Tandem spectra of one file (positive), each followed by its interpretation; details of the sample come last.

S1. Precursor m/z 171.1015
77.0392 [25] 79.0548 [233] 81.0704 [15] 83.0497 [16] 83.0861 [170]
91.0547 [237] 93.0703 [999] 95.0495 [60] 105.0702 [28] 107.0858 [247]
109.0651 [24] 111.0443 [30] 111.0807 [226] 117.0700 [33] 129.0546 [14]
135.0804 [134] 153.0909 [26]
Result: Ion formula C9H15O3+; adduct and structure open. Estimated probability 1.00. RT = 594 s.
Annotated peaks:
  m/z 135.0804 C9H11O+
  m/z 111.0807 C7H11O+
  m/z 107.0858 C8H11+
  m/z 95.0495 C6H7O+
  m/z 93.0703 C7H9+
  m/z 91.0547 C7H7+
  m/z 83.0861 C6H11+
  m/z 79.0548 C6H7+

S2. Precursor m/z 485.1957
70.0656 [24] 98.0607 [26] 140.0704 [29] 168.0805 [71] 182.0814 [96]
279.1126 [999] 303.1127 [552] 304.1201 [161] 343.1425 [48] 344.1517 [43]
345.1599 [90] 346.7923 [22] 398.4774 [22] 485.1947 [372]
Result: Unknown. RT = 904 s

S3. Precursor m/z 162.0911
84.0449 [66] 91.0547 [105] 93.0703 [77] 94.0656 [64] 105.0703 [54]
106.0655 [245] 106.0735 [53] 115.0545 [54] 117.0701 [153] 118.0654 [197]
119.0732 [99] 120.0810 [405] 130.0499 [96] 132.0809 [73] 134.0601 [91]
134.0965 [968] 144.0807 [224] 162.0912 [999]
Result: Ion formula C10H12NO+; adduct and structure open. Estimated probability 1.00. RT = 593 s.
Annotated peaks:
  m/z 162.0912 precursor
  m/z 144.0807 C10H10N+
  m/z 134.0965 C9H12N+
  m/z 134.0601 C8H8NO+
  m/z 132.0809 C9H10N+
  m/z 120.0810 C8H10N+
  m/z 119.0732 C8H9N+•
  m/z 118.0654 C8H8N+
  m/z 117.0701 C9H9+
  m/z 115.0545 C9H7+
  m/z 106.0655 C7H8N+
  m/z 105.0703 C8H9+
  m/z 94.0656 C6H8N+
  m/z 93.0703 C7H9+
  m/z 91.0547 C7H7+
  m/z 84.0449 C4H6NO+

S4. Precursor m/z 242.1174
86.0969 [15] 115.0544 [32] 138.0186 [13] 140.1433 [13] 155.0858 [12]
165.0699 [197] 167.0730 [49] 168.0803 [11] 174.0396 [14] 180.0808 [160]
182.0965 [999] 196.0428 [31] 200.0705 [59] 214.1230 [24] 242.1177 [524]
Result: Ion formula C15H16NO2+; adduct and structure open. Estimated probability 1.00. RT = 657 s.
Annotated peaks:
  m/z 242.1177 precursor
  m/z 200.0705 C12H10NO2+
  m/z 182.0965 C13H12N+
  m/z 180.0808 C13H10N+
  m/z 165.0699 C13H9+

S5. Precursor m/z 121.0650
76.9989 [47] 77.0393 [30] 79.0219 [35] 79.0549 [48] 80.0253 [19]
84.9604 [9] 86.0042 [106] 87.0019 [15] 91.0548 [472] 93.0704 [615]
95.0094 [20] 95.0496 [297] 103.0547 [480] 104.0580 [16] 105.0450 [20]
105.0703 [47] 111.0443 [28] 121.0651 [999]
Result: Ion formula C8H9O+; adduct and structure open. Likely class: Benzene and substituted derivatives. Estimated probability 1.00. RT = 957 s.
Annotated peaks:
  m/z 121.0651 precursor
  m/z 103.0547 C8H7+
  m/z 95.0496 C6H7O+
  m/z 93.0704 C7H9+
  m/z 91.0548 C7H7+
  m/z 79.0549 C6H7+
  m/z 77.0393 C6H5+

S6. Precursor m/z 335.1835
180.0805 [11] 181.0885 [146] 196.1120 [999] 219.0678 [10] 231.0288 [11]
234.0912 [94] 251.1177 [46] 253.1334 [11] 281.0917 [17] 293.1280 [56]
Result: Unassigned. RT = 626 s

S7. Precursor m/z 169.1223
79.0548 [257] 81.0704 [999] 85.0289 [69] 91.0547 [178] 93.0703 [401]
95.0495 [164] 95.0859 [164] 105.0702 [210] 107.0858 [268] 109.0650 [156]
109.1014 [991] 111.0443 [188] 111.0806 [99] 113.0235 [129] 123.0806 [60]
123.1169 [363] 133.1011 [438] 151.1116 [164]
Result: Ion formula C10H17O2+; adduct and structure open. Estimated probability 1.00. RT = 582 s.
Annotated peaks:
  m/z 151.1116 C10H15O+
  m/z 133.1011 C10H13+
  m/z 123.1169 C9H15+
  m/z 123.0806 C8H11O+
  m/z 111.0806 C7H11O+
  m/z 111.0443 C6H7O2+
  m/z 109.1014 C8H13+
  m/z 109.0650 C7H9O+
  m/z 107.0858 C8H11+
  m/z 105.0702 C8H9+
  m/z 95.0859 C7H11+
  m/z 95.0495 C6H7O+
  m/z 93.0703 C7H9+
  m/z 91.0547 C7H7+
  m/z 85.0289 C4H5O2+
  m/z 81.0704 C6H9+
  m/z 79.0548 C6H7+

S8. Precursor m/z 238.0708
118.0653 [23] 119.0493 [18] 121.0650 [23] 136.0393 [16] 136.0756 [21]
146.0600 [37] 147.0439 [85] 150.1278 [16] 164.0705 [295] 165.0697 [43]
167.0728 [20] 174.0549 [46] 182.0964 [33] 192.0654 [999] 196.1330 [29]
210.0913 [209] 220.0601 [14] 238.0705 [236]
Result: Ion formula C11H12NO5+; adduct and structure open. Likely class: Carboxylic acids and derivatives. Estimated probability 1.00. RT = 655 s.
Annotated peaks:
  m/z 238.0705 precursor
  m/z 192.0654 C10H10NO3+
  m/z 174.0549 C10H8NO2+
  m/z 164.0705 C9H10NO2+
  m/z 147.0439 C9H7O2+
Chance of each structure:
  O=C(CN1C(=O)CCC1C(=O)O)c1ccco1 as [M+H]+, p=0.22
  2-[[2-(furan-2-yl)-2-oxoethyl]amino]pentanedioic acid, O=C(O)CCC(NCC(=O)c1ccco1)C(=O)O as [M+H-H2O]+, p=0.11
  not listed, p=0.67

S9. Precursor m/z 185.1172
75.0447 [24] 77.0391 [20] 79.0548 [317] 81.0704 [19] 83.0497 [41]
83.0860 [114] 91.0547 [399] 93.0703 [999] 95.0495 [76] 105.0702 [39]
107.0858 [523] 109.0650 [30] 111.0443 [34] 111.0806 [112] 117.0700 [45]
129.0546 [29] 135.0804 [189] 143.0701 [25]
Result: Ion formula C10H17O3+; adduct and structure open. Estimated probability 0.99. RT = 632 s.
Annotated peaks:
  m/z 135.0804 C9H11O+
  m/z 117.0700 C9H9+
  m/z 111.0806 C7H11O+
  m/z 107.0858 C8H11+
  m/z 95.0495 C6H7O+
  m/z 93.0703 C7H9+
  m/z 91.0547 C7H7+
  m/z 83.0860 C6H11+
  m/z 83.0497 C5H7O+
  m/z 79.0548 C6H7+

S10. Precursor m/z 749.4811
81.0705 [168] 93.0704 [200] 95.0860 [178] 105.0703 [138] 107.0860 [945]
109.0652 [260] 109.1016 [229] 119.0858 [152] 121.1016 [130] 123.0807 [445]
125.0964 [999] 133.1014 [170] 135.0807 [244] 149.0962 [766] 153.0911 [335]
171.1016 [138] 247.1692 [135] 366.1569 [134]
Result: Ion formula C42H69O11+; adduct and structure open. Estimated probability 0.96. RT = 796 s.
Annotated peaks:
  m/z 247.1692 C16H23O2+
  m/z 171.1016 C9H15O3+
  m/z 153.0911 C9H13O2+
  m/z 149.0962 C10H13O+
  m/z 135.0807 C9H11O+
  m/z 133.1014 C10H13+
  m/z 125.0964 C8H13O+
  m/z 123.0807 C8H11O+
  m/z 121.1016 C9H13+
  m/z 119.0858 C9H11+
  m/z 109.1016 C8H13+
  m/z 109.0652 C7H9O+
  m/z 107.0860 C8H11+
  m/z 105.0703 C8H9+
  m/z 95.0860 C7H11+
  m/z 93.0704 C7H9+
  m/z 81.0705 C6H9+

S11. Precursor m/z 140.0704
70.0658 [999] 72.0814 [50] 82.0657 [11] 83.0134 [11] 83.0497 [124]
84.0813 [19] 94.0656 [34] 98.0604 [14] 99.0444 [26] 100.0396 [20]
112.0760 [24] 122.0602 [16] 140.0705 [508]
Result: Ion formula C7H10NO2+; adduct and structure open. Estimated probability 1.00. RT = 674 s.
Annotated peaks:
  m/z 140.0705 precursor
  m/z 83.0497 C5H7O+
  m/z 70.0658 C4H8N+
Chance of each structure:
  N-acetylproline, CC(=O)N1CCCC1C(=O)O as [M+H-H2O]+, p=0.13
  C=C1OC(=O)N2CCCC12 as [M+H]+, p=0.03
  not listed, p=0.84

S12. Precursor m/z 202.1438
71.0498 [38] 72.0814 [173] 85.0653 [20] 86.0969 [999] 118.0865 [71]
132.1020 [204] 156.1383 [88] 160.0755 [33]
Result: Likely formula C10H19NO3 ([M+H]+, ion C10H20NO3+). Likely class: Carboxylic acids and derivatives. Estimated probability 0.97. RT = 571 s.
Annotated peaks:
  m/z 156.1383 C9H18NO+
  m/z 132.1020 C6H14NO2+
  m/z 118.0865 C5H12NO2+
  m/z 86.0969 C5H12N+
  m/z 72.0814 C4H10N+

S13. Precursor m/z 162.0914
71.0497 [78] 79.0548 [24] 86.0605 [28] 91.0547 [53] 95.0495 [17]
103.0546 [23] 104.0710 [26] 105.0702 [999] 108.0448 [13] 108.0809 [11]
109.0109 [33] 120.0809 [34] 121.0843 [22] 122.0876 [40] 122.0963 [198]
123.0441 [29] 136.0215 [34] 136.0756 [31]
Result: Ion formula C10H12NO+; adduct and structure open. Estimated probability 0.99. RT = 559 s.
Annotated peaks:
  m/z 105.0702 C8H9+
  m/z 91.0547 C7H7+
  m/z 71.0497 C4H7O+

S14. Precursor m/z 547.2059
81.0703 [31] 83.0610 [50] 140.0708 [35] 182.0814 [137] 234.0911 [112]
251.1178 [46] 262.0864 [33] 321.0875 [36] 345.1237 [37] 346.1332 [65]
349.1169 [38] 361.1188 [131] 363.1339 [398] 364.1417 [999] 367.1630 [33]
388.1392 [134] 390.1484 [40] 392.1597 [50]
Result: Unassigned. RT = 842 s

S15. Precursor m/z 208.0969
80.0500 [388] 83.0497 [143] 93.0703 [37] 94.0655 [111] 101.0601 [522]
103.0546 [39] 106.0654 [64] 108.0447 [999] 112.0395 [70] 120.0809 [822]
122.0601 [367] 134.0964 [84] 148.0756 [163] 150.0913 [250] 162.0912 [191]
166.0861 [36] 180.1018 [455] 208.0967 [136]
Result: Ion formula C11H14NO3+; adduct and structure open. Estimated probability 0.99. RT = 563 s.
Annotated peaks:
  m/z 208.0967 precursor
  m/z 180.1018 C10H14NO2+
  m/z 162.0912 C10H12NO+
  m/z 150.0913 C9H12NO+
  m/z 148.0756 C9H10NO+
  m/z 134.0964 C9H12N+
  m/z 122.0601 C7H8NO+
  m/z 120.0809 C8H10N+
  m/z 112.0395 C5H6NO2+
  m/z 108.0447 C6H6NO+
  m/z 106.0654 C7H8N+
  m/z 101.0601 C5H9O2+
  m/z 94.0655 C6H8N+
  m/z 83.0497 C5H7O+
  m/z 80.0500 C5H6N+

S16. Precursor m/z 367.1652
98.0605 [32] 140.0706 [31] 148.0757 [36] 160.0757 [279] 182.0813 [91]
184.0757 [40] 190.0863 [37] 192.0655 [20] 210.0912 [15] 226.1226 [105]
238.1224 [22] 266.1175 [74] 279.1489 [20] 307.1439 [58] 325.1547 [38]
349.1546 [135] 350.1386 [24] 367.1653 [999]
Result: Ion formula C21H23N2O4+; adduct and structure open. Estimated probability 1.00. RT = 724 s.
Annotated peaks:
  m/z 367.1653 precursor
  m/z 350.1386 C21H20NO4+
  m/z 349.1546 C21H21N2O3+
  m/z 325.1547 C19H21N2O3+
  m/z 307.1439 C19H19N2O2+
  m/z 279.1489 C18H19N2O+
  m/z 266.1175 C17H16NO2+
  m/z 238.1224 C16H16NO+
  m/z 226.1226 C15H16NO+
  m/z 210.0912 C14H12NO+
  m/z 192.0655 C10H10NO3+
  m/z 190.0863 C11H12NO2+
  m/z 184.0757 C12H10NO+
  m/z 182.0813 C9H12NO3+
  m/z 160.0757 C10H10NO+
  m/z 148.0757 C9H10NO+
  m/z 140.0706 C7H10NO2+
  m/z 98.0605 C5H8NO+

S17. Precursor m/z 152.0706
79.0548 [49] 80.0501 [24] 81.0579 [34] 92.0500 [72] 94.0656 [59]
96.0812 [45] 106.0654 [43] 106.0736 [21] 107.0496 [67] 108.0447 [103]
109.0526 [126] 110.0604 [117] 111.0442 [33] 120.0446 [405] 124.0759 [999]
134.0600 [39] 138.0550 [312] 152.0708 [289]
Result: Ion formula C8H10NO2+; adduct and structure open. Estimated probability 1.00. RT = 659 s.
Annotated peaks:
  m/z 152.0708 precursor
  m/z 138.0550 C7H8NO2+
  m/z 124.0759 C7H10NO+
  m/z 120.0446 C7H6NO+
  m/z 110.0604 C6H8NO+
  m/z 109.0526 C6H7NO+•
  m/z 108.0447 C6H6NO+
  m/z 107.0496 C7H7O+
  m/z 106.0654 C7H8N+
  m/z 96.0812 C6H10N+
  m/z 94.0656 C6H8N+
  m/z 92.0500 C6H6N+
  m/z 79.0548 C6H7+

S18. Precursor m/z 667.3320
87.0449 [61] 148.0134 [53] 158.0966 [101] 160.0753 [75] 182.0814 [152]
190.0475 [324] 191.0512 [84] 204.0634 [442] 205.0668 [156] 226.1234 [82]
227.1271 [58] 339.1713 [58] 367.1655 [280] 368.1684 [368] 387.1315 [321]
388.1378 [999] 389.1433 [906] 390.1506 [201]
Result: Unassigned. RT = 837 s

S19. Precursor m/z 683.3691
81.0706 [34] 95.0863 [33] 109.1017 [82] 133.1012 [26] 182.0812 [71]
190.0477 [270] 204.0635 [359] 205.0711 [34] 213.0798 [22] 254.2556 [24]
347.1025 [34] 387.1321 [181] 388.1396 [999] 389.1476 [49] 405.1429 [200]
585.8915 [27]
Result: Unknown. RT = 815 s

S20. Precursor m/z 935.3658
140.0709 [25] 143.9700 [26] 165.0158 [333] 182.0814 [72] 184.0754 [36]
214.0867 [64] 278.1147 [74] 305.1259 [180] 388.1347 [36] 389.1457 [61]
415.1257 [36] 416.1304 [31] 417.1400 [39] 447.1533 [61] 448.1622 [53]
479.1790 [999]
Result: Not annotated. RT = 753 s

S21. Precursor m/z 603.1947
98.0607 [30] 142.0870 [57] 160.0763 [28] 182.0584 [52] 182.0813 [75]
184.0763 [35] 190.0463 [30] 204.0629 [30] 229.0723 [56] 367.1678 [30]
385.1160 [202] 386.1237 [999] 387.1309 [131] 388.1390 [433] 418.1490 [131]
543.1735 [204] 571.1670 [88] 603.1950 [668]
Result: Unassigned. RT = 892 s

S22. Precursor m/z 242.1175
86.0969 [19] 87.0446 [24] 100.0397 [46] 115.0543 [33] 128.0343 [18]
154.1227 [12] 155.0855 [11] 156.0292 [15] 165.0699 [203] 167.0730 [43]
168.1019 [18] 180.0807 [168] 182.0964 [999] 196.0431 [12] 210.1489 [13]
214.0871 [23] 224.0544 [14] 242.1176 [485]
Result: Ion formula C15H16NO2+; adduct and structure open. Estimated probability 1.00. RT = 598 s.
Annotated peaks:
  m/z 242.1176 precursor
  m/z 182.0964 C13H12N+
  m/z 180.0807 C13H10N+
  m/z 165.0699 C13H9+
  m/z 100.0397 C4H6NO2+

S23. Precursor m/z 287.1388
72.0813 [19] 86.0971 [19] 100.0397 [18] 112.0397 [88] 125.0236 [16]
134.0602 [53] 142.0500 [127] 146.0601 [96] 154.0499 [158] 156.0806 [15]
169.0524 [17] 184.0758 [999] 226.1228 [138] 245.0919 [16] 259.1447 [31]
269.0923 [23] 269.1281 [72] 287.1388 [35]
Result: Ion C16H19N2O3+; neutral C16H18N2O3, RDBE 9; structure open. RT = 941 s.
Annotated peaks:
  m/z 287.1388 precursor
  m/z 269.1281 C16H17N2O2+
  m/z 226.1228 C15H16NO+
  m/z 184.0758 C12H10NO+
  m/z 154.0499 C7H8NO3+
  m/z 146.0601 C9H8NO+
  m/z 142.0500 C6H8NO3+
  m/z 134.0602 C8H8NO+
  m/z 112.0397 C5H6NO2+

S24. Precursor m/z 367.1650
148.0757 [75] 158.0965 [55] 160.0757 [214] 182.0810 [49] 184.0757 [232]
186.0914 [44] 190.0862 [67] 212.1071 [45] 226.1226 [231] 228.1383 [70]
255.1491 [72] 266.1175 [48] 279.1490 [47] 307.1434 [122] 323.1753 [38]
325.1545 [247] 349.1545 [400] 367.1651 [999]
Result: Formula only (level 4): ion C21H23N2O4+; adduct uncertain. RT = 632 s.
Annotated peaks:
  m/z 367.1651 precursor
  m/z 349.1545 C21H21N2O3+
  m/z 325.1545 C19H21N2O3+
  m/z 323.1753 C20H23N2O2+
  m/z 279.1490 C18H19N2O+
  m/z 266.1175 C17H16NO2+
  m/z 255.1491 C16H19N2O+
  m/z 228.1383 C15H18NO+
  m/z 226.1226 C15H16NO+
  m/z 212.1071 C14H14NO+
  m/z 190.0862 C11H12NO2+
  m/z 186.0914 C12H12NO+
  m/z 184.0757 C12H10NO+
  m/z 182.0810 C9H12NO3+
  m/z 160.0757 C10H10NO+
  m/z 158.0965 C11H12N+
  m/z 148.0757 C9H10NO+

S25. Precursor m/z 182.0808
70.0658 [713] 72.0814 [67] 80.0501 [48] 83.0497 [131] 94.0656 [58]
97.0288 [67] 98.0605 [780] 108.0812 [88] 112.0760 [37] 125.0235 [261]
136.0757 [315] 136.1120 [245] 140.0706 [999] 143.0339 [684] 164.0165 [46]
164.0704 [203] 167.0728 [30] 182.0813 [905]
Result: Ion formula C9H12NO3+; adduct and structure open. Estimated probability 0.99. RT = 635 s.
Annotated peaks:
  m/z 182.0813 precursor
  m/z 164.0704 C9H10NO2+
  m/z 140.0706 C7H10NO2+
  m/z 136.0757 C8H10NO+
  m/z 125.0235 C6H5O3+
  m/z 108.0812 C7H10N+
  m/z 98.0605 C5H8NO+
  m/z 97.0288 C5H5O2+
  m/z 94.0656 C6H8N+
  m/z 83.0497 C5H7O+
  m/z 80.0501 C5H6N+
  m/z 70.0658 C4H8N+

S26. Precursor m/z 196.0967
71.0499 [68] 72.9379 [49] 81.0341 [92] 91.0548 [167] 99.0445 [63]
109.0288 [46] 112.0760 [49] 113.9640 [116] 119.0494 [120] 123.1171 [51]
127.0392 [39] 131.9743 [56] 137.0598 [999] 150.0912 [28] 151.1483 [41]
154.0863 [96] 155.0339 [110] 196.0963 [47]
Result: Ion formula C10H14NO3+; adduct and structure open. Estimated probability 1.00. RT = 956 s.
Annotated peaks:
  m/z 196.0963 precursor
  m/z 154.0863 C8H12NO2+
  m/z 137.0598 C8H9O2+
  m/z 119.0494 C8H7O+
  m/z 112.0760 C6H10NO+
  m/z 109.0288 C6H5O2+
  m/z 99.0445 C5H7O2+
  m/z 91.0548 C7H7+
  m/z 81.0341 C5H5O+
  m/z 71.0499 C4H7O+

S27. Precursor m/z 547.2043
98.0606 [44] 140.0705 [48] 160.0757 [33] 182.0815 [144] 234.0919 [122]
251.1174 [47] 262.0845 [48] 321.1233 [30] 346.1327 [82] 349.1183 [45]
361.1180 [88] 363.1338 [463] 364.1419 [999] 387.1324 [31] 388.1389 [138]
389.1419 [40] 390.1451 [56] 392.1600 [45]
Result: Unassigned. RT = 823 s

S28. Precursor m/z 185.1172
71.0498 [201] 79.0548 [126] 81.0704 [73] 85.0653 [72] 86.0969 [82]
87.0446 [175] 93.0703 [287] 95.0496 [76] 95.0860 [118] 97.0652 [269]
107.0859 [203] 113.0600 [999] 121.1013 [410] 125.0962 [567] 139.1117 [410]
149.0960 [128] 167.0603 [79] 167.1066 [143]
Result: Ion formula C10H17O3+; adduct and structure open. Estimated probability 1.00. RT = 568 s.
Annotated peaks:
  m/z 167.1066 C10H15O2+
  m/z 149.0960 C10H13O+
  m/z 139.1117 C9H15O+
  m/z 125.0962 C8H13O+
  m/z 121.1013 C9H13+
  m/z 113.0600 C6H9O2+
  m/z 107.0859 C8H11+
  m/z 97.0652 C6H9O+
  m/z 95.0860 C7H11+
  m/z 95.0496 C6H7O+
  m/z 93.0703 C7H9+
  m/z 87.0446 C4H7O2+
  m/z 85.0653 C5H9O+
  m/z 81.0704 C6H9+
  m/z 79.0548 C6H7+
  m/z 71.0498 C4H7O+

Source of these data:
Species named by the depositors: Streptomyces
MS platform: Q Exactive
Sample metadata: extract: methanol; genotype: wild type
Data set: Comparative genomics metabolomics analysis of Streptomyces species
MassIVE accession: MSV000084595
